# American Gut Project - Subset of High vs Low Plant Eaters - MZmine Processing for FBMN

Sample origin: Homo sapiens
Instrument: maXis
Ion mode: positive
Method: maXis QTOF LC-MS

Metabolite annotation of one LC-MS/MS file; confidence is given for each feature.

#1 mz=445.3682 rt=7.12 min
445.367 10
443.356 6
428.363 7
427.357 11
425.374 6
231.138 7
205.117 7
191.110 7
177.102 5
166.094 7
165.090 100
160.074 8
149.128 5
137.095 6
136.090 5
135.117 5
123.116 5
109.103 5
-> The ion is C29H49O3+. Confidence 1.00.
Peak assignments: 123.116 = C9H15+ | 135.117 = C10H15+ | 137.095 = C9H13O+ | 165.090 = C10H13O2+ | 427.357 = C29H47O2+ | 445.367 = C29H49O3+ (precursor)
Possible structures for C29H48O3 [M+H]+ (probability): 0.09 Cc1c(C)c2c(c(C)c1O)CC(=O)C(C)(CCCC(C)CCCC(C)CCCC(C)C)O2 | 0.07 Cc1c(C)c2c(c(C)c1O)CCC(C)(CCCC(C)CCCC(C)CCCC1(C)CO1)O2 (in silico) | 0.03 Cc1c(C)c2c(c(C)c1O)CCC(C)(CCCC(C)CCCC(C)CCC1OC1(C)C)O2 (in silico) | 0.81 not listed

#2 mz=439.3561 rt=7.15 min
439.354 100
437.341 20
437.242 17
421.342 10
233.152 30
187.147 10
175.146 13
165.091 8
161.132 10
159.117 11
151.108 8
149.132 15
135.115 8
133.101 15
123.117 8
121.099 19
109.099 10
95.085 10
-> The ion is C30H47O2+. Confidence 0.99.
Peak assignments: 95.085 = C7H11+ | 121.099 = C9H13+ | 123.117 = C9H15+ | 133.101 = C10H13+ | 135.115 = C10H15+ | 149.132 = C11H17+ | 161.132 = C12H17+ | 165.091 = C10H13O2+ | 175.146 = C13H19+ | 187.147 = C14H19+ | 233.152 = C15H21O2+ | 421.342 = C30H45O+ | 439.354 = C30H47O2+ (precursor)

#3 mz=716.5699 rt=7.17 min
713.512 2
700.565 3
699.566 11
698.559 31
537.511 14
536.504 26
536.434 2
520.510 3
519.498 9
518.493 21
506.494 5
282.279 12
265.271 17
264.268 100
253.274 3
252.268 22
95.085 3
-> C40H78NO9+; most likely C40H77NO9 as [M+H]+. No structure assigned. Confidence 0.98.
Peak assignments: 252.268 = C17H34N+ | 264.268 = C18H34N+ | 282.279 = C18H36NO+ | 518.493 = C34H64NO2+

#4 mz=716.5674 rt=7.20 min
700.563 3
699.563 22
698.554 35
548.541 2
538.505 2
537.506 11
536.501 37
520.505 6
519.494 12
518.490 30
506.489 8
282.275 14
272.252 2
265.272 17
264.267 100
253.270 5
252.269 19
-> C40H78NO9+; most likely C40H77NO9 as [M+H]+. No structure assigned. Confidence 0.99.
Peak assignments: 252.269 = C17H34N+ | 264.267 = C18H34N+ | 282.275 = C18H36NO+ | 506.489 = C33H64NO2+ | 518.490 = C34H64NO2+ | 520.505 = C34H66NO2+ | 536.501 = C34H66NO3+ | 698.554 = C40H76NO8+

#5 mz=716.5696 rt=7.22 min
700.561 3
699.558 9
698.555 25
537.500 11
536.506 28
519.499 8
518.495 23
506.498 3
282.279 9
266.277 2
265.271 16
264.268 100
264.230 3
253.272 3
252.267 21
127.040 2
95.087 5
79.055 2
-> C40H78NO9+; most likely C40H77NO9 as [M+H]+. No structure assigned. Confidence 0.99.
Peak assignments: 252.267 = C17H34N+ | 264.268 = C18H34N+ | 282.279 = C18H36NO+ | 537.500 = C38H65O+ | 698.555 = C40H76NO8+

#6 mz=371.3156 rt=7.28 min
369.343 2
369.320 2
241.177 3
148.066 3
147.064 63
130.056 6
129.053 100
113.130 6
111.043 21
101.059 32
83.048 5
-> Level 2: Di(2-ethylhexyl) adipate | C22H42O4 | [M+H]+ | CCCCC(CC)COC(=O)CCCCC(=O)OCC(CC)CCCC.
Peak assignments: 101.059 = C5H9O2+ | 111.043 = C6H7O2+ | 129.053 = C6H9O3+ | 147.064 = C6H11O4+ | 241.177 = C14H25O3+

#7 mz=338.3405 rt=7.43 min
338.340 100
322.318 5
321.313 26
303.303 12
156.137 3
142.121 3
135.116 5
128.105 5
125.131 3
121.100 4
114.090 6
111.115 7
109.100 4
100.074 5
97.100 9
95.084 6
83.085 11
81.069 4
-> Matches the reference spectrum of FA 22:1 amide: C22H43NO, ion [M+H]+.
Peak assignments: 81.069 = C6H9+ | 83.085 = C6H11+ | 95.084 = C7H11+ | 97.100 = C7H13+ | 100.074 = C5H10NO+ | 109.100 = C8H13+ | 111.115 = C8H15+ | 114.090 = C6H12NO+ | 121.100 = C9H13+ | 125.131 = C9H17+ | 128.105 = C7H14NO+ | 135.116 = C10H15+ | 142.121 = C8H16NO+ | 156.137 = C9H18NO+ | 303.303 = C22H39+ | 321.313 = C22H41O+ | 338.340 = C22H44NO+ (precursor)

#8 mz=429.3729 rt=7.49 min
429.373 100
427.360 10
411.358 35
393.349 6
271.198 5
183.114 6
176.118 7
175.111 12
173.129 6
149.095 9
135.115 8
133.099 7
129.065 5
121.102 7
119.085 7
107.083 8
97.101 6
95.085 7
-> The ion is C29H49O2+. Confidence 0.98.
Peak assignments: 95.085 = C7H11+ | 97.101 = C7H13+ | 107.083 = C8H11+ | 119.085 = C9H11+ | 133.099 = C10H13+ | 135.115 = C10H15+ | 149.095 = C10H13O+ | 175.111 = C12H15O+ | 183.114 = C14H15+ | 393.349 = C29H45+ | 411.358 = C29H47O+ | 429.373 = C29H49O2+ (precursor)

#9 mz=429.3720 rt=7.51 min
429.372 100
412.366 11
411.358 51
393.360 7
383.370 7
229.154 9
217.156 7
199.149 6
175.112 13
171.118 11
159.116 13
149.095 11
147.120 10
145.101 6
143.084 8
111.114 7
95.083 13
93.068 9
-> The ion is C29H49O2+. Confidence 0.99.
Peak assignments: 93.068 = C7H9+ | 143.084 = C11H11+ | 145.101 = C11H13+ | 149.095 = C10H13O+ | 159.116 = C12H15+ | 217.156 = C15H21O+ | 411.358 = C29H47O+ | 429.372 = C29H49O2+ (precursor)

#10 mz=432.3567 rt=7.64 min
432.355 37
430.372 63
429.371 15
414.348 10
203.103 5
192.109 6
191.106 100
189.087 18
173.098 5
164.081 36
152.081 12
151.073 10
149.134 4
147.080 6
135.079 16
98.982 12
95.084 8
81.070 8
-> No annotation.

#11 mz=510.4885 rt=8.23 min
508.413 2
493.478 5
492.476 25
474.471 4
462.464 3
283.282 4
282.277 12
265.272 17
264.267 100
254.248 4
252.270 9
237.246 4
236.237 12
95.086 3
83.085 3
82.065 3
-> Level 3: Cer 18:1;O2/14:0 | C32H63NO3 | [M+H]+.
Peak assignments: 236.237 = C16H30N+ | 264.267 = C18H34N+ | 282.277 = C18H36NO+ | 492.476 = C32H62NO2+

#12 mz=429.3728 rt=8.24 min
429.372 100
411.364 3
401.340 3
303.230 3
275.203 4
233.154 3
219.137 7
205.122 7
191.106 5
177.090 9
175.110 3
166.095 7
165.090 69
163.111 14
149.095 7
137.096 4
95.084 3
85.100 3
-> The ion is C29H49O2+. Confidence 0.99.
Peak assignments: 85.100 = C6H13+ | 95.084 = C7H11+ | 137.096 = C9H13O+ | 149.095 = C10H13O+ | 163.111 = C11H15O+ | 165.090 = C10H13O2+ | 175.110 = C12H15O+ | 177.090 = C11H13O2+ | 191.106 = C12H15O2+ | 205.122 = C13H17O2+ | 219.137 = C14H19O2+ | 303.230 = C20H31O2+ | 401.340 = C27H45O2+ | 429.372 = C29H49O2+ (precursor)

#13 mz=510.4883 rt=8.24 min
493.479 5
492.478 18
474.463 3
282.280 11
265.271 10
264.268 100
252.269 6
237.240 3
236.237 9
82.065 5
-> Fragments are those of a ceramide. Mass fits Cer 18:1;O2/14:0, C32H63NO3, as [M+H]+. Double-bond positions are not determined.
Peak assignments: 82.065 = C5H8N+ | 236.237 = C16H30N+ | 252.269 = C17H34N+ | 264.268 = C18H34N+ | 492.478 = C32H62NO2+

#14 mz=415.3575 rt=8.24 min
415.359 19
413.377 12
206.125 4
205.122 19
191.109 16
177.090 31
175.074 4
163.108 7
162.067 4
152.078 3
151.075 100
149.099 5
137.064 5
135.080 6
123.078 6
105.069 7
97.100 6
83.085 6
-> The ion is C28H47O2+. Confidence 0.99.
Peak assignments: 83.085 = C6H11+ | 97.100 = C7H13+ | 105.069 = C8H9+ | 123.078 = C8H11O+ | 135.080 = C9H11O+ | 151.075 = C9H11O2+ | 177.090 = C11H13O2+ | 205.122 = C13H17O2+ | 415.359 = C28H47O2+ (precursor)
Possible structures for C28H46O2 [M+H]+ (probability): 0.14 CC(C)=CCCC(C)CCCC(C)CCCC1(C)CCc2cc(O)c(C)c(C)c2O1 | 0.07 CC(C)=CCCC(C)CCCC(C)CCCC1(C)CCc2c(C)c(O)cc(C)c2O1 | 0.79 not listed

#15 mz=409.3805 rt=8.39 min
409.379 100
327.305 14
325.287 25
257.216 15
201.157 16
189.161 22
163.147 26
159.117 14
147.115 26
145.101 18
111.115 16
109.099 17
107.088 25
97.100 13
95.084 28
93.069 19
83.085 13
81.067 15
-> The ion is C30H49+. Confidence 1.00.
Peak assignments: 83.085 = C6H11+ | 93.069 = C7H9+ | 95.084 = C7H11+ | 97.100 = C7H13+ | 111.115 = C8H15+ | 145.101 = C11H13+ | 147.115 = C11H15+ | 159.117 = C12H15+ | 163.147 = C12H19+ | 189.161 = C14H21+ | 325.287 = C24H37+ | 409.379 = C30H49+ (precursor)
Possible structures for C30H50O [M+H-H2O]+ (probability): 0.41 Citrostadienol, CC=C(CCC(C)C1CCC2C3=CCC4C(C)C(O)CCC4(C)C3CCC21C)C(C)C | 0.04 cycloartenol, CC(C)=CCCC(C)C1CCC2(C)C3CCC4C(C)(C)C(O)CCC45CC35CCC12C | 0.55 not listed

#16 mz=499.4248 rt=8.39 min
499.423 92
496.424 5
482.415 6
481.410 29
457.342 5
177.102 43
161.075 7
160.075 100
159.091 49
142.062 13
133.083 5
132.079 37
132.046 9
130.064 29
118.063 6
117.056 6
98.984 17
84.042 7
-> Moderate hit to N-behenoyl-5-hydroxytryptamide, CCCCCCCCCCCCCCCCCCCCCC(=O)NCCc1c[nH]c2ccc(O)cc12; C32H54N2O2 as [M+H]+. The formula is firmer than the structure. Chain isomers are possible.
Peak assignments: 118.063 = C8H8N+ | 130.064 = C9H8N+ | 132.079 = C9H10N+ | 159.091 = C10H11N2+ | 160.075 = C10H10NO+ | 177.102 = C10H13N2O+ | 481.410 = C32H53N2O+ | 499.423 = C32H55N2O2+ (precursor)

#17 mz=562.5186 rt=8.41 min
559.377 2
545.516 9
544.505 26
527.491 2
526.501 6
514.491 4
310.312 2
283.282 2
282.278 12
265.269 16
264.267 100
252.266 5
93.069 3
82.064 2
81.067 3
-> Head-group and chain ions give ceramide: Cer 18:1;O2/18:2, C36H67NO3, [M+H]+.
Peak assignments: 252.266 = C17H34N+ | 264.267 = C18H34N+ | 282.278 = C18H36NO+ | 544.505 = C36H66NO2+

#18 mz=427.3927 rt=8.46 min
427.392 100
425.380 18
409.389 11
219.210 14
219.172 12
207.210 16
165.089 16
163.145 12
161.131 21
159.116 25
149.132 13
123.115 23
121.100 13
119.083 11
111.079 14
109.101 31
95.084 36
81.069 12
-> C30H51O+; most likely C30H50O as [M+H]+. No structure assigned. Confidence 0.82.
Peak assignments: 81.069 = C6H9+ | 95.084 = C7H11+ | 109.101 = C8H13+ | 111.079 = C7H11O+ | 119.083 = C9H11+ | 121.100 = C9H13+ | 123.115 = C9H15+ | 149.132 = C11H17+ | 159.116 = C12H15+ | 161.131 = C12H17+ | 163.145 = C12H19+ | 207.210 = C15H27+ | 219.172 = C15H23O+ | 219.210 = C16H27+ | 427.392 = C30H51O+ (precursor)
Possible structures for C30H50O [M+H]+ (probability): 0.06 CC(C)CCCC(C)C1CCC2(C)C3CCC4C(C)(C)C(O)=CCC45CC35CCC12C | 0.06 Friedelin, CC1C(=O)CCC2C1(C)CCC1C2(C)CCC2(C)C3CC(C)(C)CCC3(C)CCC12C | 0.05 CC(C)CCCC(C)C1CCC2(C)C1CCC1C3(C)CCC(=O)C(C)(C)C3=CCC12C | 0.04 Shionone, CC(C)=CCCC1(C)CCC2(C)C3CCC4(C)C(C)C(=O)CCC4C3(C)CCC2(C)C1 | 0.79 not listed

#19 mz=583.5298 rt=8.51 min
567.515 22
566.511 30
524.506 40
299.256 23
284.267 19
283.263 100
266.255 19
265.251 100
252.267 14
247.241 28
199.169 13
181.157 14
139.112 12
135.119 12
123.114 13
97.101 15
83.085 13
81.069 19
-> C36H71O5+; most likely C36H70O5 as [M+H]+. No structure assigned. Confidence 0.91.
Peak assignments: 81.069 = C6H9+ | 83.085 = C6H11+ | 97.101 = C7H13+ | 181.157 = C12H21O+ | 199.169 = C12H23O2+ | 247.241 = C18H31+ | 265.251 = C18H33O+ | 283.263 = C18H35O2+ | 299.256 = C18H35O3+
Possible structures for C36H70O5 [M+H]+ (probability): 0.13 12-(12-hydroxyoctadecanoyloxy)octadecanoic acid, CCCCCCC(O)CCCCCCCCCCC(=O)OC(CCCCCC)CCCCCCCCCCC(=O)O | 0.06 12-(7-hydroxyoctadecanoyloxy)octadecanoic acid, CCCCCCCCCCCC(O)CCCCCC(=O)OC(CCCCCC)CCCCCCCCCCC(=O)O | 0.81 not listed

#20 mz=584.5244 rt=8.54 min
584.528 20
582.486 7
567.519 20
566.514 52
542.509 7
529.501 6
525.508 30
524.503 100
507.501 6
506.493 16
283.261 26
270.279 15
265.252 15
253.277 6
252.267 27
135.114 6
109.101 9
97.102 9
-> C35H70NO5+; most likely C35H69NO5 as [M+H]+. No structure assigned. Confidence 0.94.
Peak assignments: 109.101 = C8H13+ | 252.267 = C17H34N+ | 265.252 = C18H33O+ | 270.279 = C17H36NO+ | 283.261 = C18H35O2+ | 506.493 = C33H64NO2+ | 524.503 = C33H66NO3+ | 542.509 = C33H68NO4+ | 566.514 = C35H68NO4+

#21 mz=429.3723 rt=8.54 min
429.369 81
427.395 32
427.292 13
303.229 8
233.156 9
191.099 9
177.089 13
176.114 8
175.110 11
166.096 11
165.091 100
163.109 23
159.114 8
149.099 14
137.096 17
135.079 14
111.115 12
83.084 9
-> The ion is C29H49O2+. Confidence 0.93.
Peak assignments: 83.084 = C6H11+ | 111.115 = C8H15+ | 135.079 = C9H11O+ | 137.096 = C9H13O+ | 165.091 = C10H13O2+ | 175.110 = C12H15O+ | 177.089 = C11H13O2+ | 303.229 = C20H31O2+ | 429.369 = C29H49O2+ (precursor)

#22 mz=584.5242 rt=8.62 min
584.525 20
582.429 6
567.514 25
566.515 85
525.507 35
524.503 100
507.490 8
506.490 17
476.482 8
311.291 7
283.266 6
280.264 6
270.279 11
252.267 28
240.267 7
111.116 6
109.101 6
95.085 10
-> C35H70NO5+; most likely C35H69NO5 as [M+H]+. No structure assigned. Confidence 0.96.
Peak assignments: 95.085 = C7H11+ | 109.101 = C8H13+ | 111.116 = C8H15+ | 240.267 = C16H34N+ | 252.267 = C17H34N+ | 270.279 = C17H36NO+ | 311.291 = C20H39O2+ | 476.482 = C32H62NO+ | 506.490 = C33H64NO2+ | 524.503 = C33H66NO3+ | 566.515 = C35H68NO4+ | 584.525 = C35H70NO5+ (precursor)

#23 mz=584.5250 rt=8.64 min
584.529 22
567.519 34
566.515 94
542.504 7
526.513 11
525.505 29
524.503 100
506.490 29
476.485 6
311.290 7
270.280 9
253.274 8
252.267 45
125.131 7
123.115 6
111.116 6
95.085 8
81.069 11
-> C35H70NO5+; most likely C35H69NO5 as [M+H]+. No structure assigned. Confidence 0.95.
Peak assignments: 81.069 = C6H9+ | 95.085 = C7H11+ | 111.116 = C8H15+ | 123.115 = C9H15+ | 125.131 = C9H17+ | 252.267 = C17H34N+ | 311.290 = C20H39O2+ | 506.490 = C33H64NO2+ | 524.503 = C33H66NO3+ | 526.513 = C33H68NO3+

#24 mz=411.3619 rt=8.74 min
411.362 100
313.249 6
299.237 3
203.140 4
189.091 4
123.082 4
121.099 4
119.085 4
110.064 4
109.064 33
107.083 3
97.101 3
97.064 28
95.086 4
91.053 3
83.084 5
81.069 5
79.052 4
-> C29H47O+; most likely C29H46O as [M+H]+. No structure assigned. Confidence 0.94.
Peak assignments: 79.052 = C6H7+ | 81.069 = C6H9+ | 83.084 = C6H11+ | 91.053 = C7H7+ | 95.086 = C7H11+ | 97.064 = C6H9O+ | 97.101 = C7H13+ | 107.083 = C8H11+ | 109.064 = C7H9O+ | 119.085 = C9H11+ | 203.140 = C14H19O+ | 299.237 = C21H31O+ | 313.249 = C22H33O+ | 411.362 = C29H47O+ (precursor)
Possible structures for C29H46O [M+H]+ (probability): 0.21 Stigmasta-4,22-dien-3-one, CCC(C=CC(C)C1CCC2C3CCC4=CC(=O)CCC4(C)C3CCC12C)C(C)C | 0.03 C=C(CCC(C)C1CCC2C3CCC4=CC(=O)CCC4(C)C3CCC12C)C(C)CC | 0.76 not listed

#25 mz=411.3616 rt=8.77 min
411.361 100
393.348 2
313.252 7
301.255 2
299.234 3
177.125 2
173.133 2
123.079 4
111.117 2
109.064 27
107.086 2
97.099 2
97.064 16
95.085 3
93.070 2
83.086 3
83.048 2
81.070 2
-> C29H47O+; most likely C29H46O as [M+H]+. No structure assigned. Class: Steroids and steroid derivatives. Confidence 0.95.
Peak assignments: 81.070 = C6H9+ | 83.048 = C5H7O+ | 83.086 = C6H11+ | 93.070 = C7H9+ | 95.085 = C7H11+ | 97.064 = C6H9O+ | 97.099 = C7H13+ | 107.086 = C8H11+ | 109.064 = C7H9O+ | 111.117 = C8H15+ | 123.079 = C8H11O+ | 177.125 = C12H17O+ | 299.234 = C21H31O+ | 313.252 = C22H33O+ | 393.348 = C29H45+ | 411.361 = C29H47O+ (precursor)
Possible structures for C29H46O [M+H]+ (probability): 0.21 Stigmasta-4,22-dien-3-one, CCC(C=CC(C)C1CCC2C3CCC4=CC(=O)CCC4(C)C3CCC12C)C(C)C | 0.03 C=C(CCC(C)C1CCC2C3CCC4=CC(=O)CCC4(C)C3CCC12C)C(C)CC | 0.76 not listed

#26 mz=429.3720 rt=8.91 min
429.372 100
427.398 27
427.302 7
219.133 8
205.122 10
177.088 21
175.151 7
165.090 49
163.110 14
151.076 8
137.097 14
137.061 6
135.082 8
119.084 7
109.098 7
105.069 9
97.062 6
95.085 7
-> The ion is C29H49O2+. Confidence 0.95.
Peak assignments: 95.085 = C7H11+ | 105.069 = C8H9+ | 119.084 = C9H11+ | 163.110 = C11H15O+ | 165.090 = C10H13O2+ | 177.088 = C11H13O2+ | 205.122 = C13H17O2+ | 429.372 = C29H49O2+ (precursor)

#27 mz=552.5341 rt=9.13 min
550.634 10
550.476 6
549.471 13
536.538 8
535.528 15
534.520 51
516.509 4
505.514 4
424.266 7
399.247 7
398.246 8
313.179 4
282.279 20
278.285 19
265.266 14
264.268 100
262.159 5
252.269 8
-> ceramide; Cer 18:1;O2/17:0; C35H69NO3; [M+H]+.
Peak assignments: 252.269 = C17H34N+ | 264.268 = C18H34N+ | 282.279 = C18H36NO+ | 516.509 = C35H66NO+ | 534.520 = C35H68NO2+

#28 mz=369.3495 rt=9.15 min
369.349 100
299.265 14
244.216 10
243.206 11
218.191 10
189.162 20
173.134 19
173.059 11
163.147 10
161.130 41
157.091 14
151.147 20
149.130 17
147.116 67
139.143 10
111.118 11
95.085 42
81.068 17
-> The ion is C27H45+. Confidence 0.94.
Peak assignments: 95.085 = C7H11+ | 147.116 = C11H15+ | 151.147 = C11H19+ | 161.130 = C12H17+ | 163.147 = C12H19+ | 189.162 = C14H21+ | 369.349 = C27H45+ (precursor)

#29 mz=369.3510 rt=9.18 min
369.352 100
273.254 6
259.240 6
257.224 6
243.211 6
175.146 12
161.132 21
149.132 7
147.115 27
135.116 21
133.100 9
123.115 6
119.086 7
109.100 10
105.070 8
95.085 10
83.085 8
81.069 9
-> The ion is C27H45+. Confidence 1.00.
Peak assignments: 81.069 = C6H9+ | 83.085 = C6H11+ | 95.085 = C7H11+ | 105.070 = C8H9+ | 109.100 = C8H13+ | 119.086 = C9H11+ | 123.115 = C9H15+ | 133.100 = C10H13+ | 135.116 = C10H15+ | 147.115 = C11H15+ | 149.132 = C11H17+ | 161.132 = C12H17+ | 175.146 = C13H19+ | 243.211 = C18H27+ | 257.224 = C19H29+ | 259.240 = C19H31+ | 273.254 = C20H33+ | 369.352 = C27H45+ (precursor)

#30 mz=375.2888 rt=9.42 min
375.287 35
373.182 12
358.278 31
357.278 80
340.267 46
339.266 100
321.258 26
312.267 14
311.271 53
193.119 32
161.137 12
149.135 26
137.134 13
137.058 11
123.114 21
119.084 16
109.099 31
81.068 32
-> The ion is C24H39O3+. Confidence 0.99.
Peak assignments: 81.068 = C6H9+ | 109.099 = C8H13+ | 119.084 = C9H11+ | 137.058 = C8H9O2+ | 311.271 = C23H35+ | 321.258 = C24H33+ | 339.266 = C24H35O+ | 357.278 = C24H37O2+ | 375.287 = C24H39O3+ (precursor)

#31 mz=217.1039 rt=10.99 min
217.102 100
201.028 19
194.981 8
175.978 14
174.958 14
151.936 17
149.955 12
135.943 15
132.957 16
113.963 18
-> Unknown.

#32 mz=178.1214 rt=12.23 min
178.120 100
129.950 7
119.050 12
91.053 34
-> The ion is C11H16NO+. Confidence 0.92.
Peak assignments: 91.053 = C7H7+ | 178.120 = C11H16NO+ (precursor)
